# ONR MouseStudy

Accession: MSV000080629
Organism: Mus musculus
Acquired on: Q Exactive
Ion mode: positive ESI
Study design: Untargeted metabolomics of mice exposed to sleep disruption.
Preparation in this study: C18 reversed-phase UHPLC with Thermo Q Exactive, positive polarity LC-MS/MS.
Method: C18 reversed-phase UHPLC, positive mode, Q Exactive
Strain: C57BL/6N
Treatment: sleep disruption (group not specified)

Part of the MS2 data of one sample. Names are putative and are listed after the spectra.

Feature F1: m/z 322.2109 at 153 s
- 69.070   125 (C5H9+)
- 70.065   64 (C4H8N+)
- 72.081   589 (C4H10N+)
- 83.086   61 (C6H11+)
- 86.096   120 (C5H12N+)
- 93.070   51 (C7H9+)
- 95.049   83 (C6H7O+)
- 95.085   53 (C7H11+)
- 120.081   279 (C8H10N+)
- 121.065   218 (C8H9O+)
- 129.139   57 (C7H17N2+)
- 136.075   75 (C8H10NO+)
- 139.003   66
- 145.028   150 (C9H5O2+)
- 147.044   60 (C9H7O2+)
- 166.086   56 (C9H12NO2+)
- 177.055   872 (C10H9O3+)
- 178.058   82
- 234.112   1000 (C13H16NO3+ (C4H12N2 lost))
- 235.115   167
- 251.139   144 (C13H19N2O3+ (C4H9N lost))
- 258.076   93
- 260.106   55
- 303.133   66
- 304.190   66
- 305.185   337 (C17H25N2O3+ (NH3 lost))
- 306.189   80
- 322.210   605 (C17H28N3O3+ precursor)
Feature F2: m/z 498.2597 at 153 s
- 72.081   160
- 145.028   234 (C9H5O2+)
- 177.055   1000 (C10H9O3+ feruloyl acylium)
- 178.058   98
- 233.128   53
- 234.112   542 (C13H16NO3+ from *CCCNC(=O)C=Cc1ccc(O)c(OC)c1)
- 235.116   78
- 251.139   53
- 304.201   59
- 305.184   103
- 322.212   397 (C17H28N3O3+)
- 323.215   77
- 498.260   220 (C27H36N3O6+ precursor)
Feature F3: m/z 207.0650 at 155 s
- 84.960   48
- 91.054   309 (C7H7+)
- 119.049   683 (C8H7O+ (C3H4O3 lost))
- 120.052   60
- 131.049   49 (C9H7O+ (C2H4O3 lost))
- 147.044   652 (C9H7O2+ (C2H4O2 lost))
- 148.047   79
- 149.096   54
- 157.040   60
- 175.039   1000 (C10H7O3+ (CH4O lost))
- 176.042   127
- 179.070   57 (C10H11O3+ (CO lost))
- 192.042   106 (C10H8O4+•)
- 207.065   484 (C11H11O4+ precursor)
Feature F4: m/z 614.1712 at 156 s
- 70.065   52
- 86.097   47
- 119.049   95 (C8H7O+)
- 147.044   139 (C9H7O2+)
- 163.039   47 (C9H7O3+)
- 175.039   483 (C10H7O3+)
- 176.042   44
- 181.049   187 (C9H9O4+)
- 207.065   1000 (C11H11O4+)
- 208.069   107
- 209.081   44 (C11H13O4+)
Feature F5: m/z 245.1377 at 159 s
- 55.055   198 (C4H7+)
- 57.034   151 (C3H5O+)
- 67.055   137 (C5H7+)
- 69.034   66 (C4H5O+)
- 69.070   70 (C5H9+)
- 79.054   75 (C6H7+)
- 81.070   68 (C6H9+)
- 83.086   218 (C6H11+)
- 86.097   79
- 97.101   823 (C7H13+)
- 107.086   199 (C8H11+)
- 125.096   1000 (C8H13O+)
- 126.099   95
- 135.080   98 (C9H11O+)
- 143.107   69 (C8H15O2+)
- 153.091   82 (C9H13O2+ (C3H8O3 lost))
- 169.133   67
- 170.060   101
- 171.101   161 (C9H15O3+ (C3H6O2 lost))
- 185.071   59
- 189.112   775 (C9H17O4+ (C3H4O lost))
- 190.116   99
- 197.128   481
- 198.133   58
- 198.185   354
- 227.128   329 (C12H19O4+ (H2O lost))
- 228.131   64
- 245.138   609 (C12H21O5+ precursor)

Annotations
F1 (322.2109): Ion formula C17H28N3O3+; adduct and structure open. May be an in-source fragment of F2.
F2 (498.2597): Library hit: Di-feruloyl-spermidine; C27H35N3O6; [M+H]+; COc1cc(C=CC(=O)NCCCCNCCCNC(=O)C=Cc2ccc(O)c(OC)c2)ccc1O.
F3 (207.0650): Ion formula C11H11O4+; adduct and structure open. May be an in-source fragment of F4.
F4 (614.1712): Ion formula C26H32NO16+; adduct and structure open.
F5 (245.1377): Ion C12H21O5+, likely [M+H]+ of C12H20O5; structure open.
